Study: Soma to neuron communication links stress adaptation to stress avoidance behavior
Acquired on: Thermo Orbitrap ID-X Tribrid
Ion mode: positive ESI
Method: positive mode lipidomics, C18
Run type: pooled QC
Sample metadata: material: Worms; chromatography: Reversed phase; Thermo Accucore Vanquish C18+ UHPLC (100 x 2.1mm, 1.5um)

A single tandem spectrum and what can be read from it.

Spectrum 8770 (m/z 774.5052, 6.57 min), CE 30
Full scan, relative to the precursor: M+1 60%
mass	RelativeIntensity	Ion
184.073	999	C5H15NO4P+
293.211	177	C18H29O3+
411.402	115
633.520	115
645.484	149
691.877	94
692.027	102

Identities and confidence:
8770 (774.5052): Fragments are those of a phosphatidylcholine. Mass fits PC 36:8, C44H72NO8P, as [M+H]+.
